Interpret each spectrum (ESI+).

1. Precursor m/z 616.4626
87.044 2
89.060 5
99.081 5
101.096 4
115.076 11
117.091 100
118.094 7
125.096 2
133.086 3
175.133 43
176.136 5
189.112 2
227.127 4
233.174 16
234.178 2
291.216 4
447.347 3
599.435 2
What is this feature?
PPG (10), CC(O)COC(C)COC(C)COC(C)COC(C)COC(C)COC(C)COC(C)COC(C)COC(C)CO or a close isomer (C30H62O11, [M+NH4]+). Confidence 0.93. tR 269 s.
Structure candidates for C30H62O11 [M+NH4]+, most likely first: PPG (10), CC(O)COC(C)COC(C)COC(C)COC(C)COC(C)COC(C)COC(C)COC(C)COC(C)CO: 0.47 | CC(O)COC(C)COC(C)COC(C)COC(C)COCC(C)OCC(C)OCC(C)OCC(C)OCC(C)O: 0.10 | none of these: 0.43
Assigned peaks: 233.174 C12H25O4+ | 175.133 C9H19O3+ | 117.091 C6H13O2+ | 115.076 C6H11O2+ | 99.081 C6H11O+ | 89.060 C4H9O2+

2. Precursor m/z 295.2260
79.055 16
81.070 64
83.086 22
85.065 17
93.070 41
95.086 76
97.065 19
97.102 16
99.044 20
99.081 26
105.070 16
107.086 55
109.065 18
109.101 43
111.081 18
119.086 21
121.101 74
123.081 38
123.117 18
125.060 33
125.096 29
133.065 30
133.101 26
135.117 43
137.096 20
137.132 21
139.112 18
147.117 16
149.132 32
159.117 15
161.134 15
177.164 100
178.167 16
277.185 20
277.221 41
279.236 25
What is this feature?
C18H31O3+; most likely C18H30O3 as [M+H]+. No structure assigned. Confidence 0.94. tR 271 s.
Assigned peaks: 177.164 C13H21+ | 159.117 C12H15+ | 149.132 C11H17+ | 147.117 C11H15+ | 139.112 C9H15O+ | 137.132 C10H17+ | 137.096 C9H13O+ | 135.117 C10H15+ | 133.065 C9H9O+ | 125.096 C8H13O+ | 125.060 C7H9O2+ | 123.117 C9H15+ | 123.081 C8H11O+ | 121.101 C9H13+ | 119.086 C9H11+ | 111.081 C7H11O+ | 109.101 C8H13+ | 109.065 C7H9O+ | 107.086 C8H11+ | 105.070 C8H9+ | 99.081 C6H11O+ | 99.044 C5H7O2+ | 97.102 C7H13+ | 97.065 C6H9O+ | 95.086 C7H11+ | 93.070 C7H9+ | 85.065 C5H9O+ | 83.086 C6H11+ | 81.070 C6H9+ | 79.055 C6H7+

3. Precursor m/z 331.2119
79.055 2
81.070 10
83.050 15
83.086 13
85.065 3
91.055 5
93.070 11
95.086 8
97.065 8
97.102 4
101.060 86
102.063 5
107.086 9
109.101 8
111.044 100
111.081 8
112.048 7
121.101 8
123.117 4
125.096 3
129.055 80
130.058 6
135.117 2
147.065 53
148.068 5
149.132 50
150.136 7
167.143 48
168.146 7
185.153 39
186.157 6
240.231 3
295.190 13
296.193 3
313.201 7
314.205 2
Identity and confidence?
C17H31O6+; most likely C17H30O6 as [M+H]+. No structure assigned. Confidence 0.97. tR 276 s.
Structure candidates for C17H30O6 [M+H]+, most likely first: O=C(O)CCCCCCCCCCOC(=O)CCCCC(=O)O (in silico): 0.08 | CCCCCCCCC(CC(=O)O)OC(=O)CCCCC(=O)O (in silico): 0.03 | none of these: 0.89
Assigned peaks: 313.201 C17H29O5+ (loss of H2O) | 295.190 C17H27O4+ (loss of 2 H2O) | 185.153 C11H21O2+ | 167.143 C11H19O+ | 149.132 C11H17+ | 147.065 C6H11O4+ | 129.055 C6H9O3+ | 121.101 C9H13+ | 111.081 C7H11O+ | 111.044 C6H7O2+ | 109.101 C8H13+ | 107.086 C8H11+ | 101.060 C5H9O2+ | 97.065 C6H9O+ | 95.086 C7H11+ | 93.070 C7H9+ | 91.055 C7H7+ | 83.086 C6H11+ | 83.050 C5H7O+ | 81.070 C6H9+

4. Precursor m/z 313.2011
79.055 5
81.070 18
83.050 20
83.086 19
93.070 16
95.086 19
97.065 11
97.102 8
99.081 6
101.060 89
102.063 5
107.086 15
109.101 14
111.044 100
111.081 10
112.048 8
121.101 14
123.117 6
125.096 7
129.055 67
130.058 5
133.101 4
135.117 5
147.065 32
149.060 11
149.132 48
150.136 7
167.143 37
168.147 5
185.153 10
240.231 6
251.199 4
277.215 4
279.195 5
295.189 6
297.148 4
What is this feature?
Ion formula C17H29O5+; adduct and structure open. Confidence 0.99. tR 276 s.
Assigned peaks: 295.189 C17H27O4+ (loss of H2O) | 185.153 C11H21O2+ | 167.143 C11H19O+ | 149.132 C11H17+ | 149.060 C9H9O2+ | 147.065 C6H11O4+ | 135.117 C10H15+ | 129.055 C6H9O3+ | 125.096 C8H13O+ | 123.117 C9H15+ | 121.101 C9H13+ | 111.081 C7H11O+ | 111.044 C6H7O2+ | 109.101 C8H13+ | 107.086 C8H11+ | 101.060 C5H9O2+ | 99.081 C6H11O+ | 97.102 C7H13+ | 97.065 C6H9O+ | 95.086 C7H11+ | 93.070 C7H9+ | 83.086 C6H11+ | 83.050 C5H7O+ | 81.070 C6H9+ | 79.055 C6H7+

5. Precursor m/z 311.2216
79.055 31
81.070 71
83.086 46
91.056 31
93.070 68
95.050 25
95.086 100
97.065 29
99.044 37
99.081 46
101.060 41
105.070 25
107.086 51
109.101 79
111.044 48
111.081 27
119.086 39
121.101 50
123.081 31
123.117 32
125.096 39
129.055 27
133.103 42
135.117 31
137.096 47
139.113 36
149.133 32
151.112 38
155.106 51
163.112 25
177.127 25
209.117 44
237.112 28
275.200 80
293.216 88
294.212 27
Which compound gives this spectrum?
Ion formula C18H31O4+; adduct and structure open. Class: Fatty Acyls. Confidence 1.00. tR 278 s.
Assigned peaks: 275.200 C18H27O2+ (loss of 2 H2O) | 209.117 C12H17O3+ | 177.127 C12H17O+ | 163.112 C11H15O+ | 155.106 C9H15O2+ | 151.112 C10H15O+ | 149.133 C11H17+ | 137.096 C9H13O+ | 135.117 C10H15+ | 129.055 C6H9O3+ | 125.096 C8H13O+ | 123.117 C9H15+ | 123.081 C8H11O+ | 121.101 C9H13+ | 119.086 C9H11+ | 111.081 C7H11O+ | 111.044 C6H7O2+ | 109.101 C8H13+ | 107.086 C8H11+ | 105.070 C8H9+ | 101.060 C5H9O2+ | 99.081 C6H11O+ | 99.044 C5H7O2+ | 97.065 C6H9O+ | 95.086 C7H11+ | 95.050 C6H7O+ | 93.070 C7H9+ | 83.086 C6H11+ | 81.070 C6H9+ | 79.055 C6H7+

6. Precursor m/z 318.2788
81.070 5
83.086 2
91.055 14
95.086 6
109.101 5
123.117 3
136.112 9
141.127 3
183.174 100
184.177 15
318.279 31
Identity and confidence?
Ion formula C21H36NO+; adduct and structure open. Confidence 0.99. tR 287 s.
Assigned peaks: 318.279 precursor | 183.174 C12H23O+ | 136.112 C9H14N+ | 109.101 C8H13+ | 95.086 C7H11+ | 91.055 C7H7+ | 81.070 C6H9+

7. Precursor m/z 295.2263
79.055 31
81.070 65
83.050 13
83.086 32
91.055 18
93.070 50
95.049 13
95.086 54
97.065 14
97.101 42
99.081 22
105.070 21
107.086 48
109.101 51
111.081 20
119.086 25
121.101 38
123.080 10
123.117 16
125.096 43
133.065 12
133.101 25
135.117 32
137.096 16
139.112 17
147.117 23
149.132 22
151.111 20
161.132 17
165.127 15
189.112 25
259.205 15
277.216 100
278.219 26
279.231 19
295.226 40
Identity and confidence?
Ion formula C18H31O3+; adduct and structure open. Confidence 1.00. tR 295 s.
Assigned peaks: 295.226 precursor | 277.216 C18H29O2+ (loss of H2O) | 259.205 C18H27O+ (loss of 2 H2O) | 165.127 C11H17O+ | 161.132 C12H17+ | 151.111 C10H15O+ | 149.132 C11H17+ | 147.117 C11H15+ | 139.112 C9H15O+ | 137.096 C9H13O+ | 135.117 C10H15+ | 133.065 C9H9O+ | 125.096 C8H13O+ | 123.117 C9H15+ | 123.080 C8H11O+ | 121.101 C9H13+ | 119.086 C9H11+ | 111.081 C7H11O+ | 109.101 C8H13+ | 107.086 C8H11+ | 105.070 C8H9+ | 99.081 C6H11O+ | 97.101 C7H13+ | 97.065 C6H9O+ | 95.086 C7H11+ | 95.049 C6H7O+ | 93.070 C7H9+ | 91.055 C7H7+ | 83.086 C6H11+ | 83.050 C5H7O+ | 81.070 C6H9+ | 79.055 C6H7+

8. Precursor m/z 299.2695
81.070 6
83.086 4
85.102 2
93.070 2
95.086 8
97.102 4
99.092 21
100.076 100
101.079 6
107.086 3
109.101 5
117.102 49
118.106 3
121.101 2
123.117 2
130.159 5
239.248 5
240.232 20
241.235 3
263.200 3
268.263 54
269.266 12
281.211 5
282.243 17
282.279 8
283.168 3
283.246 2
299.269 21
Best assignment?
C17H35N2O2+; most likely C17H34N2O2 as [M+H]+. No structure assigned. Confidence 0.84. tR 297 s.
Structure candidates for C17H34N2O2 [M+H]+, most likely first: N-(5-amino-5-oxopentyl)dodecanamide, CCCCCCCCCCCC(=O)NCCCCC(N)=O: 0.30 | CCCCCCCCCCCC(=O)NCCCNC(C)=O (in silico): 0.08 | none of these: 0.62
Assigned peaks: 299.269 precursor | 282.243 C17H32NO2+ (loss of NH3) | 240.232 C15H30NO+ (loss of C2H5NO) | 239.248 C15H31N2+ (loss of C2H4O2) | 130.159 C8H20N+ | 117.102 C5H13N2O+ | 109.101 C8H13+ | 100.076 C5H10NO+ | 99.092 C5H11N2+ | 95.086 C7H11+ | 83.086 C6H11+ | 81.070 C6H9+

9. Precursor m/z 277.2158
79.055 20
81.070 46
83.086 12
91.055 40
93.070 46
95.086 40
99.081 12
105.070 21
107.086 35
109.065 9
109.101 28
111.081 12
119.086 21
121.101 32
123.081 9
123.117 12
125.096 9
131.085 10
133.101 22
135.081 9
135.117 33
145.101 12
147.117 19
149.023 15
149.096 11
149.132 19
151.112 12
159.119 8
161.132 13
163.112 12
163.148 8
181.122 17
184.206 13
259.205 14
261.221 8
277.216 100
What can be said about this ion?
Ion formula C18H29O2+; adduct and structure open. Confidence 1.00. tR 297 s.
Assigned peaks: 277.216 precursor | 259.205 C18H27O+ (loss of H2O) | 181.122 C11H17O2+ (loss of C7H12) | 163.148 C12H19+ | 163.112 C11H15O+ | 161.132 C12H17+ | 151.112 C10H15O+ | 149.132 C11H17+ | 149.096 C10H13O+ | 147.117 C11H15+ | 145.101 C11H13+ | 135.117 C10H15+ | 135.081 C9H11O+ | 131.085 C10H11+ | 125.096 C8H13O+ | 123.117 C9H15+ | 123.081 C8H11O+ | 121.101 C9H13+ | 119.086 C9H11+ | 111.081 C7H11O+ | 109.101 C8H13+ | 109.065 C7H9O+ | 107.086 C8H11+ | 105.070 C8H9+ | 99.081 C6H11O+ | 95.086 C7H11+ | 93.070 C7H9+ | 91.055 C7H7+ | 83.086 C6H11+ | 81.070 C6H9+ | 79.055 C6H7+

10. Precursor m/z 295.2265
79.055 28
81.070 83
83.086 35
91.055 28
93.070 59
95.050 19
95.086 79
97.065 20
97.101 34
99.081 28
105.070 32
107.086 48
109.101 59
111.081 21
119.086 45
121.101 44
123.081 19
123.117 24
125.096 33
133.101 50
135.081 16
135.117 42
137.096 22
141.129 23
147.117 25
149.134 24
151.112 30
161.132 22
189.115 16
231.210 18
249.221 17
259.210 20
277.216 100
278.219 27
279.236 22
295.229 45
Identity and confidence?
Ion formula C18H31O3+; adduct and structure open. Confidence 1.00. tR 301 s.
Assigned peaks: 295.229 precursor | 277.216 C18H29O2+ (loss of H2O) | 249.221 C17H29O+ (loss of CH2O2) | 231.210 C17H27+ (loss of CH2O2 + H2O) | 161.132 C12H17+ | 151.112 C10H15O+ | 147.117 C11H15+ | 137.096 C9H13O+ | 135.117 C10H15+ | 135.081 C9H11O+ | 125.096 C8H13O+ | 123.117 C9H15+ | 123.081 C8H11O+ | 121.101 C9H13+ | 119.086 C9H11+ | 111.081 C7H11O+ | 109.101 C8H13+ | 107.086 C8H11+ | 105.070 C8H9+ | 99.081 C6H11O+ | 97.101 C7H13+ | 97.065 C6H9O+ | 95.086 C7H11+ | 95.050 C6H7O+ | 93.070 C7H9+ | 91.055 C7H7+ | 83.086 C6H11+ | 81.070 C6H9+ | 79.055 C6H7+

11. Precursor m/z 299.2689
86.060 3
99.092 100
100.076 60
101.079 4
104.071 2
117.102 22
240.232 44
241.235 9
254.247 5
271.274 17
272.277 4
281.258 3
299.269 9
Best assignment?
Ion formula C17H35N2O2+; adduct and structure open. Confidence 1.00. tR 302 s.
Assigned peaks: 299.269 precursor | 271.274 C16H35N2O+ (loss of CO) | 254.247 C16H32NO+ (loss of CH3NO) | 240.232 C15H30NO+ (loss of C2H5NO) | 117.102 C5H13N2O+ | 100.076 C5H10NO+ | 99.092 C5H11N2+

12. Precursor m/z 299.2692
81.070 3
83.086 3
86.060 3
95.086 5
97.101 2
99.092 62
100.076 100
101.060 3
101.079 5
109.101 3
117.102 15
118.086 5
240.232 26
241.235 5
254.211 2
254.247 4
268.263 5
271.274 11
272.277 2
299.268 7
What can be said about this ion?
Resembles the [M+H]+ spectrum of Ornithine-C12:0 (CCCCCCCCCCCC(=O)NC(CCCN)C(=O)O, m/z 315.2642); the precursor differs by -O. That gives C17H34N2O2 ([M+H]+). The link is tentative. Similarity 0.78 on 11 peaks. tR 308 s.
Assigned peaks: 299.268 precursor | 117.102 C5H13N2O+ | 109.101 C8H13+ | 100.076 C5H10NO+ | 99.092 C5H11N2+ | 97.101 C7H13+ | 95.086 C7H11+ | 83.086 C6H11+ | 81.070 C6H9+

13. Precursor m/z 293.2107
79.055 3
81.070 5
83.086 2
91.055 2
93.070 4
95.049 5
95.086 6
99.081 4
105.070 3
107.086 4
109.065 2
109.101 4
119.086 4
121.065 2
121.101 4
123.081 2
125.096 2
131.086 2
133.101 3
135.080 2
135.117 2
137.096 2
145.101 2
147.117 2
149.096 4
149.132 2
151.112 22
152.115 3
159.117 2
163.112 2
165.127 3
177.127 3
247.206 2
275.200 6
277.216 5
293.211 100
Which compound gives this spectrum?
Ion formula C18H29O3+; adduct and structure open. Confidence 1.00. tR 310 s.
Assigned peaks: 293.211 precursor | 275.200 C18H27O2+ (loss of H2O) | 247.206 C17H27O+ (loss of CH2O2) | 177.127 C12H17O+ | 165.127 C11H17O+ | 163.112 C11H15O+ | 159.117 C12H15+ | 151.112 C10H15O+ | 149.132 C11H17+ | 149.096 C10H13O+ | 147.117 C11H15+ | 145.101 C11H13+ | 137.096 C9H13O+ | 135.117 C10H15+ | 135.080 C9H11O+ | 131.086 C10H11+ | 125.096 C8H13O+ | 123.081 C8H11O+ | 121.101 C9H13+ | 121.065 C8H9O+ | 119.086 C9H11+ | 109.101 C8H13+ | 109.065 C7H9O+ | 107.086 C8H11+ | 105.070 C8H9+ | 99.081 C6H11O+ | 95.086 C7H11+ | 95.049 C6H7O+ | 93.070 C7H9+ | 91.055 C7H7+ | 83.086 C6H11+ | 81.070 C6H9+ | 79.055 C6H7+

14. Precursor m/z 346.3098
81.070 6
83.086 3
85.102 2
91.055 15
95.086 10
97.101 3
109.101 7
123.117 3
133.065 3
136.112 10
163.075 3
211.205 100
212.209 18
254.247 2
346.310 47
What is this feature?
C23H40NO+; most likely C23H40NO as [M]+. No structure assigned. Confidence 0.97. tR 310 s.
Structure candidates for C23H40NO [M]+, most likely first: CCCCCCCCCCC(=O)CCC[N+](C)(C)Cc1ccccc1 (in silico): 0.17 | none of these: 0.83
Assigned peaks: 346.310 precursor | 211.205 C14H27O+ | 136.112 C9H14N+ | 109.101 C8H13+ | 95.086 C7H11+ | 91.055 C7H7+ | 81.070 C6H9+

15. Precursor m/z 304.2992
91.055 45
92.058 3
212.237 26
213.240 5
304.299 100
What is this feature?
Benzododecinium, CCCCCCCCCCCC[N+](C)(C)Cc1ccccc1 or a close isomer (C21H38N, [M]+). Class: Benzene and substituted derivatives. Confidence 0.97. tR 315 s.
Structure candidates for C21H38N [M]+, most likely first: Benzododecinium, CCCCCCCCCCCC[N+](C)(C)Cc1ccccc1: 0.97 | none of these: 0.03
Assigned peaks: 304.299 precursor | 212.237 C14H30N+ (loss of C7H8) | 91.055 C7H7+

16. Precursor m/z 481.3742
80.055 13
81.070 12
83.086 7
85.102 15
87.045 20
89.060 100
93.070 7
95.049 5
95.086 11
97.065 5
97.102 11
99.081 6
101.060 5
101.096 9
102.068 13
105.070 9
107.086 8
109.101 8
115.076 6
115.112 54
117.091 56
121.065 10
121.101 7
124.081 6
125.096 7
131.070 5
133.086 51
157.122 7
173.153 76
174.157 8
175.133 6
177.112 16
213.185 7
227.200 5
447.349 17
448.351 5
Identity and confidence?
C25H53O8+; most likely C25H52O8 as [M+H]+. No structure assigned. Confidence 0.90. tR 316 s.
Structure candidates for C25H52O8 [M+H]+, most likely first: CCCCOCC(C)OCC(C)OCC(C)OCC(C)OCC(C)OCC(C)OCC(C)O: 0.13 | none of these: 0.87
Assigned peaks: 227.200 C14H27O2+ | 213.185 C13H25O2+ | 177.112 C8H17O4+ | 175.133 C9H19O3+ | 173.153 C10H21O2+ | 157.122 C9H17O2+ | 131.070 C6H11O3+ | 125.096 C8H13O+ | 121.101 C9H13+ | 121.065 C8H9O+ | 117.091 C6H13O2+ | 115.112 C7H15O+ | 115.076 C6H11O2+ | 109.101 C8H13+ | 107.086 C8H11+ | 105.070 C8H9+ | 101.096 C6H13O+ | 101.060 C5H9O2+ | 99.081 C6H11O+ | 97.102 C7H13+ | 97.065 C6H9O+ | 95.086 C7H11+ | 95.049 C6H7O+ | 93.070 C7H9+ | 89.060 C4H9O2+ | 87.045 C4H7O2+ | 85.102 C6H13+ | 83.086 C6H11+ | 81.070 C6H9+

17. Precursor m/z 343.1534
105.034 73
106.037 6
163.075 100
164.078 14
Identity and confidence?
Ion formula C20H23O5+; adduct and structure open. Class: Benzene and substituted derivatives. Confidence 1.00. tR 317 s.
Assigned peaks: 163.075 C10H11O2+ | 105.034 C7H5O+

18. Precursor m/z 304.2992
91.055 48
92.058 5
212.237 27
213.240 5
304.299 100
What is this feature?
Benzododecinium, CCCCCCCCCCCC[N+](C)(C)Cc1ccccc1 or a close isomer (C21H38N, [M]+). Confidence 0.96. tR 321 s.
Structure candidates for C21H38N [M]+, most likely first: Benzododecinium, CCCCCCCCCCCC[N+](C)(C)Cc1ccccc1: 0.96 | none of these: 0.04
Assigned peaks: 304.299 precursor | 212.237 C14H30N+ (loss of C7H8) | 91.055 C7H7+

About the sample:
Source given for the study: environmental samples
Instrument: Q Exactive
Material: surface swab
Extract: 50% ethanol swab
Setting: roommates apartment
Data set: MS Human Habitat Group 4
Keywords: Room, floor, furniture, environment
